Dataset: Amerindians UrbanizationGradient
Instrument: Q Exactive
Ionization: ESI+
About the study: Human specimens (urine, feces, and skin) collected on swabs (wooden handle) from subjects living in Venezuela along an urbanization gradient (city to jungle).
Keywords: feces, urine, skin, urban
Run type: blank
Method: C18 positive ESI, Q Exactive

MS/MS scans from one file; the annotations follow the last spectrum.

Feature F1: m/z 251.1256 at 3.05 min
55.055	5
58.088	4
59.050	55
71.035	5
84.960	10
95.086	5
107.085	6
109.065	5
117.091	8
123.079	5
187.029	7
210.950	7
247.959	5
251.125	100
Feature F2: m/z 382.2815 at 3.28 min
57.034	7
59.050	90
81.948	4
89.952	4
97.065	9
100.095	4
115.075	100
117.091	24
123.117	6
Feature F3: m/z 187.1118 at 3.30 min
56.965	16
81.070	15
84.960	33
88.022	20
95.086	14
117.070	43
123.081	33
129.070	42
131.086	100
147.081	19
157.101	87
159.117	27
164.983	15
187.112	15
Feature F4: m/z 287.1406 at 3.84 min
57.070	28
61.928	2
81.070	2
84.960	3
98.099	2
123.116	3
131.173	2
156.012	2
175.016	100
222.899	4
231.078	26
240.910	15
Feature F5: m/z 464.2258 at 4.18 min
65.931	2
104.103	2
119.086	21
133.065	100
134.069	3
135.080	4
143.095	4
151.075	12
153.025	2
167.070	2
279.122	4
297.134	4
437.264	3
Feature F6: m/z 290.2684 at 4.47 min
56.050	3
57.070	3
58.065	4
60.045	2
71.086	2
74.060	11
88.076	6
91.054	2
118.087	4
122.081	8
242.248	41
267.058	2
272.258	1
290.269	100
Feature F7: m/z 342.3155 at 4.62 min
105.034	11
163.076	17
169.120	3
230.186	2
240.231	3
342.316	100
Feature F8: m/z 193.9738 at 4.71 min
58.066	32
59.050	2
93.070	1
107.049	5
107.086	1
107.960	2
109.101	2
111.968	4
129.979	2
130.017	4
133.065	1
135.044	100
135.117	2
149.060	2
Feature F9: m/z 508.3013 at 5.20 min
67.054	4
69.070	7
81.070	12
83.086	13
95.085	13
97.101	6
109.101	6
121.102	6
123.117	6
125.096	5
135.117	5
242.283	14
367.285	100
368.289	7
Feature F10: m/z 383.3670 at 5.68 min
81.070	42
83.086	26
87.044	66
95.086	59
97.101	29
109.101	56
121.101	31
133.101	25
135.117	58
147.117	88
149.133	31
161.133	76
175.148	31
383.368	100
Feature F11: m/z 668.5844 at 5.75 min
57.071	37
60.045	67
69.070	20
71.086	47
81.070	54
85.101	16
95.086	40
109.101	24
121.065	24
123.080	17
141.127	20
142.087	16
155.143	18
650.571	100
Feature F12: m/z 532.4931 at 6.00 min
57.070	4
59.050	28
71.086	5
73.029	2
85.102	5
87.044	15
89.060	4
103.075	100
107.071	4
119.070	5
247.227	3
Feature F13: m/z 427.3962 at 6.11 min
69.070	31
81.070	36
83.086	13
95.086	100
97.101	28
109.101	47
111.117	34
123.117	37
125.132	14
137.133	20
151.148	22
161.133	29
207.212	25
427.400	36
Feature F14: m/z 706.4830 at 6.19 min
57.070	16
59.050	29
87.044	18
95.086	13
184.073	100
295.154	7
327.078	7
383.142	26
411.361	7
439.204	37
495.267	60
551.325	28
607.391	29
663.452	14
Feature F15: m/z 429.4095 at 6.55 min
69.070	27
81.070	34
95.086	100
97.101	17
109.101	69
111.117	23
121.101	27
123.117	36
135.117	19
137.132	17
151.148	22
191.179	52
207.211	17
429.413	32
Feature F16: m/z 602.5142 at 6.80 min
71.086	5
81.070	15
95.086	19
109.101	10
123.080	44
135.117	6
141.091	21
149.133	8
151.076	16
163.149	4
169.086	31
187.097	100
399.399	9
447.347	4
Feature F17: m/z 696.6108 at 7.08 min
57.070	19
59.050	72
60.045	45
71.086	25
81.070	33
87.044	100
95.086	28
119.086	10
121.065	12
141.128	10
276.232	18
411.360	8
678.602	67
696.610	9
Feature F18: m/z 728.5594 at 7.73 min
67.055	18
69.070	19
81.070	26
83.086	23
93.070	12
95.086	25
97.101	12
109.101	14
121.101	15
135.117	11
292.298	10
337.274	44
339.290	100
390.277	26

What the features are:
F1 (251.1256): The ion is C12H20NaO4+. This ion alone may not settle the call.
Annotated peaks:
  55.055 C4H7+
  59.050 C3H7O+
  95.086 C7H11+
  107.085 C8H11+
  109.065 C7H9O+
  117.091 C6H13O2+
  251.125 C12H20NaO4+ (precursor)
F2 (382.2815): Ion C18H40NO7+, likely [M+NH4]+ of C18H36O7; structure open.
Annotated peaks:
  57.034 C3H5O+
  59.050 C3H7O+
  97.065 C6H9O+
  115.075 C6H11O2+
  117.091 C6H13O2+
  123.117 C9H15+
F3 (187.1118): Tentative composition C13H15O+.
Annotated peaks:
  81.070 C6H9+
  95.086 C7H11+
  117.070 C9H9+
  123.081 C8H11O+
  129.070 C10H9+
  131.086 C10H11+
  147.081 C10H11O+
  157.101 C12H13+
  159.117 C12H15+
  187.112 C13H15O+ (precursor)
F4 (287.1406): Ion C14H24O4P+, likely [M+H]+ of C14H23O4P; structure open.
Annotated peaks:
  57.070 C4H9+
  175.016 C6H8O4P+
  231.078 C10H16O4P+
Candidates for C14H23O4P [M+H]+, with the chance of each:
  (2,4-ditert-butylphenyl) dihydrogen phosphate, CC(C)(C)c1ccc(OP(=O)(O)O)c(C(C)(C)C)c1 (30%)
  (3,5-ditert-butylphenyl) dihydrogen phosphate, CC(C)(C)c1cc(OP(=O)(O)O)cc(C(C)(C)C)c1 (20%)
  none of these (50%)
F5 (464.2258): Ion C24H34NO8+, likely [M+NH4]+ of C24H30O8; structure open.
Annotated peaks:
  119.086 C9H11+
  133.065 C9H9O+
  135.080 C9H11O+
  151.075 C9H11O2+
  279.122 C15H19O5+
  297.134 C15H21O6+
F6 (290.2684): Ion C16H36NO3+, likely [M+H]+ of C16H35NO3; structure open.
Annotated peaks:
  56.050 C3H6N+
  57.070 C4H9+
  58.065 C3H8N+
  60.045 C2H6NO+
  71.086 C5H11+
  74.060 C3H8NO+
  88.076 C4H10NO+
  118.087 C5H12NO2+
  122.081 C4H12NO3+
  242.248 C15H32NO+
  290.269 C16H36NO3+ (precursor)
Candidates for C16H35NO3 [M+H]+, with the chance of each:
  N,N-bis(2-hydroxyethyl)dodecan-1-amine oxide, CCCCCCCCCCCC[N+]([O-])(CCO)CCO (49%)
  none of these (51%)
F7 (342.3155): Not annotated.
F8 (193.9738): Unknown.
F9 (508.3013): Ion C24H47NO8P+, likely [M+H]+ of C24H46NO8P; structure open.
Annotated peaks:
  67.054 C5H7+
  69.070 C5H9+
  81.070 C6H9+
  83.086 C6H11+
  95.085 C7H11+
  97.101 C7H13+
  109.101 C8H13+
  121.102 C9H13+
  123.117 C9H15+
  125.096 C8H13O+
  135.117 C10H15+
  242.283 C16H36N+
  367.285 C22H39O4+
Candidates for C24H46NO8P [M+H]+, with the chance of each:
  CCCCCCCCC=CCCCCCCCC(=O)OCC(COP(=O)(O)OCCN)OC=O (in silico) (7%)
  CCCCCCCCC=CCCCCCCCC(=O)OC(COC=O)COP(=O)(O)OCCN (in silico) (4%)
  none of these (89%)
F10 (383.3670): The ion is C28H47+.
Annotated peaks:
  81.070 C6H9+
  83.086 C6H11+
  95.086 C7H11+
  97.101 C7H13+
  109.101 C8H13+
  121.101 C9H13+
  133.101 C10H13+
  135.117 C10H15+
  147.117 C11H15+
  149.133 C11H17+
  161.133 C12H17+
  175.148 C13H19+
  383.368 C28H47+ (precursor)
Candidates, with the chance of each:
  Campesterol, CC(C)C(C)CCC(C)C1CCC2C3CC=C4CC(O)CCC4(C)C3CCC12C as [M+H-H2O]+ (26%)
  6alpha-hydroxycampestanol, CC(C)C(C)CCC(C)C1CCC2C3CC(O)C4CC(O)CCC4(C)C3CCC12C as [M+H-2H2O]+ (4%)
  none of these (70%)
F11 (668.5844): Ion C40H78NO6+; neutral C40H77NO6, RDBE 3; structure open.
Annotated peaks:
  57.071 C4H9+
  60.045 C2H6NO+
  69.070 C5H9+
  71.086 C5H11+
  81.070 C6H9+
  85.101 C6H13+
  95.086 C7H11+
  109.101 C8H13+
  121.065 C8H9O+
  123.080 C8H11O+
  141.127 C9H17O+
  142.087 C7H12NO2+
  155.143 C10H19O+
  650.571 C40H76NO5+
F12 (532.4931): Level 4: C31H62O5 | [M+NH4]+.
Annotated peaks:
  57.070 C4H9+
  59.050 C3H7O+
  71.086 C5H11+
  85.102 C6H13+
  87.044 C4H7O2+
  103.075 C5H11O2+
  119.070 C5H11O3+
F13 (427.3962): Ion C30H51O+, likely [M+H]+ of C30H50O; structure open. Likely class: Prenol lipids.
Annotated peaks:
  69.070 C5H9+
  81.070 C6H9+
  83.086 C6H11+
  95.086 C7H11+
  97.101 C7H13+
  109.101 C8H13+
  111.117 C8H15+
  123.117 C9H15+
  125.132 C9H17+
  137.133 C10H17+
  151.148 C11H19+
  161.133 C12H17+
  207.212 C15H27+
Candidates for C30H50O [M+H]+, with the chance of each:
  Friedelin, CC1C(=O)CCC2C1(C)CCC1C2(C)CCC2(C)C3CC(C)(C)CCC3(C)CCC12C (28%)
  Germanicol, CC1(C)C=C2C3CCC4C5(C)CCC(O)C(C)(C)C5CCC4(C)C3(C)CCC2(C)CC1 (8%)
  CC1C(=O)CCC2C1(C)CCC1(C)C3(C)CCC4(C)CCC(C)(C)CC4C3CCC21C (5%)
  CC1CC(C)(C)CC2C1CCC1(C)C3CCC4(C)C(C)C(=O)CCC4C3(C)CCC21C (3%)
  none of these (56%)
F14 (706.4830): Level 3: PC O-32:7 | C40H68NO7P | [M+H]+.
Annotated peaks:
  57.070 C4H9+
  59.050 C3H7O+
  87.044 C4H7O2+
  95.086 C7H11+
  184.073 C5H15NO4P+
  327.078 C18H16O4P+
  411.361 C29H47O+
  607.391 C38H56O4P+
F15 (429.4095): Ion C30H53O+, likely [M+H]+ of C30H52O; structure open.
Annotated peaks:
  69.070 C5H9+
  81.070 C6H9+
  95.086 C7H11+
  97.101 C7H13+
  109.101 C8H13+
  111.117 C8H15+
  121.101 C9H13+
  123.117 C9H15+
  135.117 C10H15+
  137.132 C10H17+
  151.148 C11H19+
  191.179 C14H23+
  207.211 C15H27+
  429.413 C30H53O+ (precursor)
F16 (602.5142): Ion C38H68NO4+, likely [M+NH4]+ of C38H64O4; structure open.
Annotated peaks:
  71.086 C5H11+
  81.070 C6H9+
  95.086 C7H11+
  109.101 C8H13+
  123.080 C8H11O+
  135.117 C10H15+
  141.091 C8H13O2+
  149.133 C11H17+
  151.076 C9H11O2+
  163.149 C12H19+
  169.086 C9H13O3+
  187.097 C9H15O4+
  399.399 C29H51+
  447.347 C28H47O4+
F17 (696.6108): Tentative composition C42H82NO6+.
Annotated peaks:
  57.070 C4H9+
  59.050 C3H7O+
  60.045 C2H6NO+
  71.086 C5H11+
  81.070 C6H9+
  87.044 C4H7O2+
  95.086 C7H11+
  119.086 C9H11+
  121.065 C8H9O+
  141.128 C9H17O+
  276.232 C18H30NO+
  678.602 C42H80NO5+
  696.610 C42H82NO6+ (precursor)
F18 (728.5594): Ion C41H79NO7P+, likely [M+H]+ of C41H78NO7P; structure open.
Annotated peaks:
  67.055 C5H7+
  69.070 C5H9+
  81.070 C6H9+
  83.086 C6H11+
  93.070 C7H9+
  95.086 C7H11+
  97.101 C7H13+
  109.101 C8H13+
  121.101 C9H13+
  135.117 C10H15+
  337.274 C21H37O3+
  339.290 C21H39O3+
  390.277 C20H41NO4P+
